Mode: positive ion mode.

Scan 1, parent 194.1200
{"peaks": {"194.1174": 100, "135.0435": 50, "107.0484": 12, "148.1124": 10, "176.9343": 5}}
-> Likely formula C11H15NO2 ([M+H]+, ion C11H16NO2+). Confidence 0.92. Retention time: 53 s.
Structure candidates for C11H15NO2 [M+H]+, most likely first: 2-phenyl-2-(propylamino)acetic acid, CCCNC(C(=O)O)c1ccccc1: 0.41 | not listed: 0.59
Peak assignments: 107.0484 = C7H7O+ loss of C4H9NO | 135.0435 = C8H7O2+ loss of C3H9N | 148.1124 = C10H14N+ loss of CH2O2 | 194.1174 = C11H16NO2+ (precursor)

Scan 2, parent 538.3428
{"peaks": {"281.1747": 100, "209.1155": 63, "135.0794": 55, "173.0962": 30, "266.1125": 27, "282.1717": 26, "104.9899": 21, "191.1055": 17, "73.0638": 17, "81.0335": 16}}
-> Likely formula C29H44O8 ([M+NH4]+, ion C29H48NO8+). Confidence 0.92. Retention time: 156 s.
Structure candidates for C29H44O8 [M+NH4]+, most likely first: COCC(C)OCC(O)COc1ccc(C(C)(C)c2ccc(OCC(O)COC(C)COC)cc2)cc1 (in silico): 0.20 | not listed: 0.80
Peak assignments: 73.0638 = C4H9O+ | 81.0335 = C5H5O+ | 135.0794 = C9H11O+ | 173.0962 = C12H13O+ | 191.1055 = C12H15O2+ | 281.1747 = C16H25O4+

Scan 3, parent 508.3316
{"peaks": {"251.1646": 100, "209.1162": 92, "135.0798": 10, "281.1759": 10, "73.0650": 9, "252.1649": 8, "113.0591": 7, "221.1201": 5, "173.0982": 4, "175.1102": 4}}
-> Likely formula C28H42O7 ([M+NH4]+, ion C28H46NO7+). Likely class: Benzene and substituted derivatives. Confidence 0.97. Retention time: 166 s.
Peak assignments: 73.0650 = C4H9O+ | 113.0591 = C6H9O2+ | 135.0798 = C9H11O+ | 209.1162 = C12H17O3+ | 251.1646 = C15H23O3+ | 281.1759 = C16H25O4+

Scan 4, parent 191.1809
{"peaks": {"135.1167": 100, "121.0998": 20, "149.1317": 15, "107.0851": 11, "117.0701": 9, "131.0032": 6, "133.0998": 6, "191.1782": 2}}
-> The ion is C14H23+. Confidence 0.99. Retention time: 173 s.
Peak assignments: 107.0851 = C8H11+ loss of C6H12 | 135.1167 = C10H15+ loss of C4H8 | 149.1317 = C11H17+ loss of C3H6 | 191.1782 = C14H23+ (precursor)

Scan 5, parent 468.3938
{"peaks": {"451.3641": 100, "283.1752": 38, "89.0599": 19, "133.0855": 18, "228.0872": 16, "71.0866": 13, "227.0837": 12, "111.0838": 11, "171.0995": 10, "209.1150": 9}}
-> Likely formula C24H50O7 ([M+NH4]+, ion C24H54NO7+). Confidence 0.93. Retention time: 186 s.
Structure candidates for C24H50O7 [M+NH4]+, most likely first: Hexaethylene glycol monododecyl ether, CCCCCCCCCCCCOCCOCCOCCOCCOCCOCCO: 0.53 | not listed: 0.47
Peak assignments: 283.1752 = C12H27O7+ loss of C12H27N | 451.3641 = C24H51O7+ loss of NH3

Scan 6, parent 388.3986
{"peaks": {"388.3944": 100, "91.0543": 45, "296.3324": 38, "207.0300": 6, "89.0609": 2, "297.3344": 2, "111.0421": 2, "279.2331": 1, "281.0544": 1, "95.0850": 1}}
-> [M]+ of C27H50N: N-Benzyldimethylstearyl ammonium, CCCCCCCCCCCCCCCCCC[N+](C)(C)Cc1ccccc1, or an isomer much like it. Likely class: Benzene and substituted derivatives. Confidence 0.95. Retention time: 191 s.
Structure candidates for C27H50N [M]+, most likely first: N-Benzyldimethylstearyl ammonium, CCCCCCCCCCCCCCCCCC[N+](C)(C)Cc1ccccc1: 0.95 | not listed: 0.05
Peak assignments: 91.0543 = C7H7+ | 296.3324 = C20H42N+ loss of C7H8 | 388.3944 = C27H50N+ (precursor)

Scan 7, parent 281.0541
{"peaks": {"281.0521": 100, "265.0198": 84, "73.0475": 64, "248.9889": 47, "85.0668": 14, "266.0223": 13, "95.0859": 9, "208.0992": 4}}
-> Unassigned. Retention time: 194 s.

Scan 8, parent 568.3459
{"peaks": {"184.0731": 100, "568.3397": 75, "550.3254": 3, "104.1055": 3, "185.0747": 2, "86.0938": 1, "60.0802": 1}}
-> [M+H]+ of LPC 22:6, C30H50NO7P (rule-based lipid annotation). Retention time: 196 s.
Peak assignments: 184.0731 = C5H15NO4P+ | 568.3397 = C30H51NO7P+ (precursor)

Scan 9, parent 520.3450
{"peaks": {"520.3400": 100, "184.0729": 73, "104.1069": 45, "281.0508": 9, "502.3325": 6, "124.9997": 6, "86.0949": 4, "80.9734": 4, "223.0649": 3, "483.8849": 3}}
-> lysophosphatidylcholine; LPC 18:2; C26H50NO7P; [M+H]+. Retention time: 203 s.
Peak assignments: 80.9734 = H2O3P+ | 104.1069 = C5H14NO+ | 124.9997 = C2H6O4P+ | 184.0729 = C5H15NO4P+ | 520.3400 = C26H51NO7P+ (precursor)

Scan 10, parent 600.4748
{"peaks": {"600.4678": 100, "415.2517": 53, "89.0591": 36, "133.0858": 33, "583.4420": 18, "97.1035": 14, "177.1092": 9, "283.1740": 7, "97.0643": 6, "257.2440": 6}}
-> [M+NH4]+ of C30H62O10: Polidocanol, CCCCCCCCCCCCOCCOCCOCCOCCOCCOCCOCCOCCOCCO, or an isomer much like it. Confidence 0.91. Retention time: 204 s.
Structure candidates for C30H62O10 [M+NH4]+, most likely first: Polidocanol, CCCCCCCCCCCCOCCOCCOCCOCCOCCOCCOCCOCCOCCO: 0.48 | not listed: 0.52
Peak assignments: 89.0591 = C4H9O2+ | 97.0643 = C6H9O+ | 133.0858 = C6H13O3+ | 283.1740 = C12H27O7+ | 415.2517 = C18H39O10+ loss of C12H27N | 583.4420 = C30H63O10+ loss of NH3 | 600.4678 = C30H66NO10+ (precursor)

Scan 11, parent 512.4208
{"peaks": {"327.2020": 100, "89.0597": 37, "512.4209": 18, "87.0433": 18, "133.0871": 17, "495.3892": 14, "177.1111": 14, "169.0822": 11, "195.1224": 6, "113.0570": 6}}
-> Likely formula C26H54O8 ([M+NH4]+, ion C26H58NO8+). Likely class: Organooxygen compounds. Confidence 0.93. Retention time: 205 s.
Structure candidates for C26H54O8 [M+NH4]+, most likely first: Dodecylheptaglycol, CCCCCCCCCCCCOCCOCCOCCOCCOCCOCCOCCO: 0.13 | CCCCCCCCCCC(C)OCCOCCOCCOCCOCCOCCOCCO (in silico): 0.07 | CCCCCCCC(CCCC)OCCOCCOCCOCCOCCOCCOCCO: 0.06 | not listed: 0.74
Peak assignments: 87.0433 = C4H7O2+ | 89.0597 = C4H9O2+ | 177.1111 = C8H17O4+ | 195.1224 = C8H19O5+ | 327.2020 = C14H31O8+ loss of C12H27N | 495.3892 = C26H55O8+ loss of NH3 | 512.4209 = C26H58NO8+ (precursor)

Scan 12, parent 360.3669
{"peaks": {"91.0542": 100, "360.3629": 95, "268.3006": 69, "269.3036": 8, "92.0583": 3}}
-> [M]+ of C25H46N: Cetalkonium, CCCCCCCCCCCCCCCC[N+](C)(C)Cc1ccccc1, or an isomer much like it. Confidence 0.97. Retention time: 213 s.
Structure candidates for C25H46N [M]+, most likely first: Cetalkonium, CCCCCCCCCCCCCCCC[N+](C)(C)Cc1ccccc1: 0.97 | not listed: 0.03
Peak assignments: 91.0542 = C7H7+ | 268.3006 = C18H38N+ loss of C7H8 | 360.3629 = C25H46N+ (precursor)

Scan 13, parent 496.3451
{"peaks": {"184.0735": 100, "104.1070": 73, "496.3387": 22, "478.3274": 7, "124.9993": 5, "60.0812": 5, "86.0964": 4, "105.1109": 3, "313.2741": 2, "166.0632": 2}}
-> Level 3: LPC 16:0 | C24H50NO7P | [M+H]+. Retention time: 215 s.
Peak assignments: 60.0812 = C3H10N+ | 86.0964 = C5H12N+ | 104.1070 = C5H14NO+ | 124.9993 = C2H6O4P+ | 184.0735 = C5H15NO4P+ | 478.3274 = C24H49NO6P+ loss of H2O | 496.3387 = C24H51NO7P+ (precursor)

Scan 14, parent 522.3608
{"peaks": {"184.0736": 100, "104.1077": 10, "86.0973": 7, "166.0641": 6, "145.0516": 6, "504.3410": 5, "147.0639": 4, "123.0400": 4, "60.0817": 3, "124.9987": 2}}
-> Fragments are those of a lysophosphatidylcholine. Mass fits LPC 18:1, C26H52NO7P, as [M+H]+. Retention time: 218 s.
Peak assignments: 86.0973 = C5H12N+ | 104.1077 = C5H14NO+ | 166.0641 = C12H8N+ | 184.0736 = C5H15NO4P+ | 504.3410 = C26H51NO6P+ loss of H2O

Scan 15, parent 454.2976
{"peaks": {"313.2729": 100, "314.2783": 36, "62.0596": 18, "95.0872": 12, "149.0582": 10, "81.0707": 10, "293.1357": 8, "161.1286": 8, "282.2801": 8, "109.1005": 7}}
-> [M+H]+ of LPE 16:0, C21H44NO7P (rule-based lipid annotation). Retention time: 221 s.
Peak assignments: 62.0596 = C2H8NO+ | 81.0707 = C6H9+ | 109.1005 = C8H13+ | 282.2801 = C18H36NO+ loss of C3H9O6P | 313.2729 = C19H37O3+ loss of C2H8NO4P

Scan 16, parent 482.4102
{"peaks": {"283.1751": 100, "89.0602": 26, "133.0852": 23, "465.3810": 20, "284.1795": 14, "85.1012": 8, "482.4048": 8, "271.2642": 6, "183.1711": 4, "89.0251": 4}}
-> Likely formula C25H52O7 ([M+NH4]+, ion C25H56NO7+). Likely class: Organooxygen compounds. Confidence 0.91. Retention time: 222 s.
Structure candidates for C25H52O7 [M+NH4]+, most likely first: CCCCCCCCCCCCCOCCOCCOCCOCCOCCOCCO: 0.20 | CCCCCCCCCCCC(C)OCCOCCOCCOCCOCCOCCO (in silico): 0.10 | not listed: 0.70
Peak assignments: 85.1012 = C6H13+ | 283.1751 = C12H27O7+ loss of C13H29N | 465.3810 = C25H53O7+ loss of NH3 | 482.4048 = C25H56NO7+ (precursor)

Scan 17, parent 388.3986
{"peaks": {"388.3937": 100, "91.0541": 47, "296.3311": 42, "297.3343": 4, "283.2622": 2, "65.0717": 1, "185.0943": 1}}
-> [M]+ of C27H50N: N-Benzyldimethylstearyl ammonium, CCCCCCCCCCCCCCCCCC[N+](C)(C)Cc1ccccc1, or an isomer much like it. Confidence 0.96. Retention time: 222 s.
Structure candidates for C27H50N [M]+, most likely first: N-Benzyldimethylstearyl ammonium, CCCCCCCCCCCCCCCCCC[N+](C)(C)Cc1ccccc1: 0.96 | not listed: 0.04
Peak assignments: 91.0541 = C7H7+ | 296.3311 = C20H42N+ loss of C7H8 | 388.3937 = C27H50N+ (precursor)

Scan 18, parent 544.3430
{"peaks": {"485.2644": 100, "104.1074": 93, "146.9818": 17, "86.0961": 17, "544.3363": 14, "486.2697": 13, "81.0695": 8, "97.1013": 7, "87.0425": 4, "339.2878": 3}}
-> Likely formula C26H52NO7P ([M+Na]+, ion C26H52NNaO7P+). Confidence 0.98. Retention time: 223 s.
Peak assignments: 81.0695 = C6H9+ | 86.0961 = C5H12N+ | 97.1013 = C7H13+ | 104.1074 = C5H14NO+ | 146.9818 = C2H5NaO4P+ | 485.2644 = C23H43NaO7P+ loss of C3H9N | 544.3363 = C26H52NNaO7P+ (precursor)

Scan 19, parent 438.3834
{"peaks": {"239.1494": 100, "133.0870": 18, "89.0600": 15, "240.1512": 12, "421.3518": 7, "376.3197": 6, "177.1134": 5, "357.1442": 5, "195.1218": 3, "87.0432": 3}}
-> Likely formula C23H48O6 ([M+NH4]+, ion C23H52NO6+). Likely class: Organooxygen compounds. Confidence 0.93. Retention time: 225 s.
Structure candidates for C23H48O6 [M+NH4]+, most likely first: 2-[2-[2-[2-(2-tridecoxyethoxy)ethoxy]ethoxy]ethoxy]ethanol, CCCCCCCCCCCCCOCCOCCOCCOCCOCCO: 0.16 | CCCCCCCCCCCC(C)OCCOCCOCCOCCOCCO (in silico): 0.12 | not listed: 0.72
Peak assignments: 239.1494 = C10H23O6+ loss of C13H29N | 421.3518 = C23H49O6+ loss of NH3

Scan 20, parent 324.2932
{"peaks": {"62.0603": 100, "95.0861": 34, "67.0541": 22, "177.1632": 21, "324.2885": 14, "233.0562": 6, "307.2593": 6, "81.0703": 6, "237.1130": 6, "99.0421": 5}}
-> [M+H]+ of NAE 18:2, C20H37NO2 (rule-based lipid annotation). The chain is known only by its carbons and double bonds. Retention time: 226 s.
Peak assignments: 62.0603 = C2H8NO+ | 67.0541 = C5H7+ | 81.0703 = C6H9+ | 95.0861 = C7H11+ | 177.1632 = C13H21+ loss of C7H17NO2 | 324.2885 = C20H38NO2+ (precursor)

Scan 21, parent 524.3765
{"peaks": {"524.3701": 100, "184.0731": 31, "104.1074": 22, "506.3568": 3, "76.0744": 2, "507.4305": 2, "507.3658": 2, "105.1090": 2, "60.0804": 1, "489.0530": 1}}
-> Level 3: LPC 18:0 | C26H54NO7P | [M+H]+. Retention time: 249 s.
Peak assignments: 60.0804 = C3H10N+ | 104.1074 = C5H14NO+ | 184.0731 = C5H15NO4P+ | 506.3568 = C26H53NO6P+ loss of H2O | 524.3701 = C26H55NO7P+ (precursor)

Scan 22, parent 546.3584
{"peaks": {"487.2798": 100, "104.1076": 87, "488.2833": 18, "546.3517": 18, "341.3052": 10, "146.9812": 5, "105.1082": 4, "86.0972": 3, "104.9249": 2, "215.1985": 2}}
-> LPC 18:0, C26H54NO7P, [M+Na]+ (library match). Branching and the place of the chain on the backbone are not determined. Retention time: 250 s.
Peak assignments: 86.0972 = C5H12N+ | 104.1076 = C5H14NO+ | 146.9812 = C2H5NaO4P+ | 341.3052 = C21H41O3+ | 487.2798 = C23H45NaO7P+ loss of C3H9N | 546.3517 = C26H54NNaO7P+ (precursor)

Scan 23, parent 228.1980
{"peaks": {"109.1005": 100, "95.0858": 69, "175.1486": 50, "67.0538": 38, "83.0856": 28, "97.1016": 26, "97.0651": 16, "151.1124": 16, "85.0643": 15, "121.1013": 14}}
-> The ion is C13H26NO2+. Confidence 1.00. Retention time: 257 s.
Peak assignments: 67.0538 = C5H7+ loss of C8H19NO2 | 83.0856 = C6H11+ loss of C7H15NO2 | 85.0643 = C5H9O+ loss of C8H17NO | 95.0858 = C7H11+ loss of C6H15NO2 | 97.0651 = C6H9O+ loss of C7H17NO | 97.1016 = C7H13+ loss of C6H13NO2 | 109.1005 = C8H13+ loss of C5H13NO2 | 121.1013 = C9H13+ loss of C4H13NO2 | 151.1124 = C10H15O+ loss of C3H11NO | 175.1486 = C13H19+ loss of 2 H2O + NH3

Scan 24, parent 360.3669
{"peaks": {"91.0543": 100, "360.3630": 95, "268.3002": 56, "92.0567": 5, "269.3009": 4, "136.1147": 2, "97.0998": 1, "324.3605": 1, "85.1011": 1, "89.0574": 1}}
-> [M]+ of C25H46N: Cetalkonium, CCCCCCCCCCCCCCCC[N+](C)(C)Cc1ccccc1, or an isomer much like it. Confidence 0.96. Retention time: 263 s.
Structure candidates for C25H46N [M]+, most likely first: Cetalkonium, CCCCCCCCCCCCCCCC[N+](C)(C)Cc1ccccc1: 0.96 | not listed: 0.04
Peak assignments: 91.0543 = C7H7+ | 268.3002 = C18H38N+ loss of C7H8 | 360.3630 = C25H46N+ (precursor)

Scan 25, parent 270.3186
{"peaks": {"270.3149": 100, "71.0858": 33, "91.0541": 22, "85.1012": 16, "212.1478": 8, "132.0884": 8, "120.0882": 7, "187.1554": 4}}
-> The ion is C18H40N+. Likely class: Organonitrogen compounds. Confidence 1.00. Retention time: 302 s.
Peak assignments: 71.0858 = C5H11+ loss of C13H29N | 85.1012 = C6H13+ loss of C12H27N | 270.3149 = C18H40N+ (precursor)

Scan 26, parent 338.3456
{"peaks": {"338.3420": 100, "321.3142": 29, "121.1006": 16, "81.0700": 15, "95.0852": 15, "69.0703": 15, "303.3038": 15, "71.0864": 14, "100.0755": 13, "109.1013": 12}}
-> The ion is C22H44NO+. Likely class: Fatty Acyls. Confidence 1.00. Retention time: 316 s.
Peak assignments: 69.0703 = C5H9+ | 71.0864 = C5H11+ | 81.0700 = C6H9+ | 95.0852 = C7H11+ | 100.0755 = C5H10NO+ | 109.1013 = C8H13+ | 121.1006 = C9H13+ | 303.3038 = C22H39+ loss of H2O + NH3 | 321.3142 = C22H41O+ loss of NH3 | 338.3420 = C22H44NO+ (precursor)

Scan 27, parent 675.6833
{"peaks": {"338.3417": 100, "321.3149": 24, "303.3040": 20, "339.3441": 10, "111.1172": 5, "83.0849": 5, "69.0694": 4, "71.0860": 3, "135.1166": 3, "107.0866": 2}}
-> The ion is C44H87N2O2+. Confidence 0.99. Retention time: 318 s.
Peak assignments: 83.0849 = C6H11+ | 111.1172 = C8H15+ | 303.3040 = C22H39+ | 321.3149 = C22H41O+ | 338.3417 = C22H44NO+

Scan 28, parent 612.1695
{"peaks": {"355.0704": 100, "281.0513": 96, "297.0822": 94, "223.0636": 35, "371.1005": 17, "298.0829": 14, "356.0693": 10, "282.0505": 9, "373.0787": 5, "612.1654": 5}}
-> No confident match or formula. Retention time: 329 s.

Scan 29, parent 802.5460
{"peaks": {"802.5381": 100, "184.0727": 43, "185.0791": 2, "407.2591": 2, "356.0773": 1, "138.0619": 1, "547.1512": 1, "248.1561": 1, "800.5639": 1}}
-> [M+H]+ of PC 38:8, C46H76NO8P (rule-based lipid annotation). Retention time: 334 s.
Peak assignments: 184.0727 = C5H15NO4P+ | 407.2591 = C27H35O3+ | 802.5381 = C46H77NO8P+ (precursor)

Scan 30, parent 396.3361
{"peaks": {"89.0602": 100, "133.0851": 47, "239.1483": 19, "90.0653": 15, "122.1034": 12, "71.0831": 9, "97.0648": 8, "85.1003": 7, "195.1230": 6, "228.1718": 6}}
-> Likely formula C20H42O6 ([M+NH4]+, ion C20H46NO6+). Confidence 0.93. Retention time: 335 s.
Structure candidates for C20H42O6 [M+NH4]+, most likely first: 2-[2-[2-[2-(2-decoxyethoxy)ethoxy]ethoxy]ethoxy]ethanol, CCCCCCCCCCOCCOCCOCCOCCOCCO: 0.14 | CCCCCCCCC(C)OCCOCCOCCOCCOCCO: 0.13 | CCCCCCC(C)CCOCCOCCOCCOCCOCCO: 0.04 | CCCCCCCC(CC)OCCOCCOCCOCCOCCO: 0.03 | not listed: 0.66
Peak assignments: 85.1003 = C6H13+ | 89.0602 = C4H9O2+ | 97.0648 = C6H9O+ | 133.0851 = C6H13O3+ | 195.1230 = C8H19O5+ | 239.1483 = C10H23O6+ loss of C10H23N

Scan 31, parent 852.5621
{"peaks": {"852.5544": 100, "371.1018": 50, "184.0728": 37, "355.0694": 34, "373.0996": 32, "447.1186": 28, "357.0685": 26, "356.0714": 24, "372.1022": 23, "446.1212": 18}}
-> phosphatidylcholine; PC 42:11; C50H78NO8P; [M+H]+. Sum composition; the individual chains are not resolved. Retention time: 340 s.
Peak assignments: 184.0728 = C5H15NO4P+ | 371.1018 = C20H20O5P+ | 852.5544 = C50H79NO8P+ (precursor)

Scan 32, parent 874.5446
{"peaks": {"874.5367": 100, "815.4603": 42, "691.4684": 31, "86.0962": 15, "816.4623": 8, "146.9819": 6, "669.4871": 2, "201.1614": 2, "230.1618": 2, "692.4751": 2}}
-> [M+Na]+ of PC 42:11, C50H78NO8P. Confidence 0.92. Retention time: 342 s.
Peak assignments: 86.0962 = C5H12N+ | 146.9819 = C2H5NaO4P+ | 815.4603 = C47H69NaO8P+ loss of C3H9N | 874.5367 = C50H78NNaO8P+ (precursor)

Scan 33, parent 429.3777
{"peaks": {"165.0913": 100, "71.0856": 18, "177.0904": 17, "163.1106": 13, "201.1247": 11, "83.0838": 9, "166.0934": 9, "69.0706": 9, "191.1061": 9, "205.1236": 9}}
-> The ion is C29H49O2+. Likely class: Prenol lipids. Confidence 0.99. Retention time: 347 s.
Structure candidates, most likely first: Cc1c(C)c2c(c(C)c1O)C=CC(C)(CCCC(C)CCCC(C)CCCC(C)C)O2 as [M+H]+: 0.12 | Tocopherylquinone, CC1=C(C)C(=O)C(CCC(C)(O)CCCC(C)CCCC(C)CCCC(C)C)=C(C)C1=O as [M+H-H2O]+: 0.09 | Cc1c(C)c2c(c(C)c1O)CCC(C)(CCCC(C)CCCC(C)CCCC(C)(C)O)O2 as [M+H-H2O]+: 0.04 | 13-hydroxy-alpha-tocopherol, Cc1c(C)c2c(c(C)c1O)CCC(C)(CCCC(C)CCCC(C)CCCC(C)CO)O2 as [M+H-H2O]+: 0.03 | not listed: 0.72
Peak assignments: 69.0706 = C5H9+ | 71.0856 = C5H11+ | 163.1106 = C11H15O+ | 165.0913 = C10H13O2+ | 177.0904 = C11H13O2+ | 191.1061 = C12H15O2+

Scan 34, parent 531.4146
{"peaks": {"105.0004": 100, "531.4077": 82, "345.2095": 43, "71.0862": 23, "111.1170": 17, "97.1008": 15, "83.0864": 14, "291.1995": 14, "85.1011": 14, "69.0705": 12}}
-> Likely formula C30H58O5S ([M+H]+, ion C30H59O5S+). Likely class: Carboxylic acids and derivatives. Confidence 0.97. Retention time: 353 s.
Structure candidates for C30H58O5S [M+H]+, most likely first: Didodecyl 3,3'-sulphinylbispropionate, CCCCCCCCCCCCOC(=O)CC[S+]([O-])CCC(=O)OCCCCCCCCCCCC: 0.44 | CCCCCCCCCCCCOC(=O)CCSCCC(=O)OCCCCCCC(O)CCCCC: 0.04 | CCCCCCCCCCCCOC(=O)CCSCC(O)C(=O)OCCCCCCCCCCCC: 0.03 | CCCCCCCCCCCCOC(=O)CCSCCC(=O)OCCCCCCCCCCCCO (in silico): 0.03 | not listed: 0.46
Peak assignments: 69.0705 = C5H9+ | 71.0862 = C5H11+ | 83.0864 = C6H11+ | 85.1011 = C6H13+ | 97.1008 = C7H13+ | 105.0004 = C3H5O2S+ | 111.1170 = C8H15+ | 291.1995 = C15H31O3S+ | 345.2095 = C18H33O4S+ loss of C12H26O | 531.4077 = C30H59O5S+ (precursor)

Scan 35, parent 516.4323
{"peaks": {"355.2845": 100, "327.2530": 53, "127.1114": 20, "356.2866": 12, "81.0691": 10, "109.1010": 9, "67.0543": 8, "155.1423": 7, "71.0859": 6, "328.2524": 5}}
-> Likely formula C29H54O6 ([M+NH4]+, ion C29H58NO6+). Confidence 0.96. Retention time: 354 s.
Peak assignments: 67.0543 = C5H7+ | 71.0859 = C5H11+ | 81.0691 = C6H9+ | 109.1010 = C8H13+ | 127.1114 = C8H15O+ | 155.1423 = C10H19O+ | 327.2530 = C19H35O4+ loss of C10H23NO2 | 355.2845 = C21H39O4+ loss of C8H19NO2

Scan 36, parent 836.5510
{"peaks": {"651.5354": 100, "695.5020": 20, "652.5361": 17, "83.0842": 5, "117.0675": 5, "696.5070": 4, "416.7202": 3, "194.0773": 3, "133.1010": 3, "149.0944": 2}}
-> phosphatidylserine; PS 40:6; C46H78NO10P; [M+H]+. Only the total of carbons and double bonds is known. Retention time: 354 s.
Peak assignments: 695.5020 = C40H72O7P+ loss of C6H7NO3

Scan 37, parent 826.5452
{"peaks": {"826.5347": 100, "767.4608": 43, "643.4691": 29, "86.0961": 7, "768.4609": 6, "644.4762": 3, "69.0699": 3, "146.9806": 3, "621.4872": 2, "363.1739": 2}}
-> Likely formula C46H78NO8P ([M+Na]+, ion C46H78NNaO8P+). Confidence 0.95. Retention time: 355 s.
Peak assignments: 69.0699 = C5H9+ | 86.0961 = C5H12N+ | 146.9806 = C2H5NaO4P+ | 767.4608 = C43H69NaO8P+ loss of C3H9N | 768.4609 = C42H68NNaO8P+ loss of C4H10 | 826.5347 = C46H78NNaO8P+ (precursor)

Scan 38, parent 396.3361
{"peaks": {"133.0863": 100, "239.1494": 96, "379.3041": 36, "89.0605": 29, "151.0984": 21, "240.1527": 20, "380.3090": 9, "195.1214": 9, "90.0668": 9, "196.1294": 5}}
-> The ion is C20H46NO6+. Confidence 1.00. Retention time: 356 s.
Peak assignments: 89.0605 = C4H9O2+ | 133.0863 = C6H13O3+ | 151.0984 = C9H13NO+• | 195.1214 = C8H19O5+ | 239.1494 = C10H23O6+ loss of C10H23N | 379.3041 = C20H43O6+ loss of NH3

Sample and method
Mass spectrometer: 6560 Q-TOF LC/MS
Preparation in this study: Lipid extraction of zebrafish liver; LC-MS/MS on an Agilent 6560 ion mobility Q-TOF, MS2 acquisition of pooled QC samples.
Study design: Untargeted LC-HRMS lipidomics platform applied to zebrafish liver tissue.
This injection: run type: pooled QC
Data set: Lipidomics of zebrafish liver tissues
Repository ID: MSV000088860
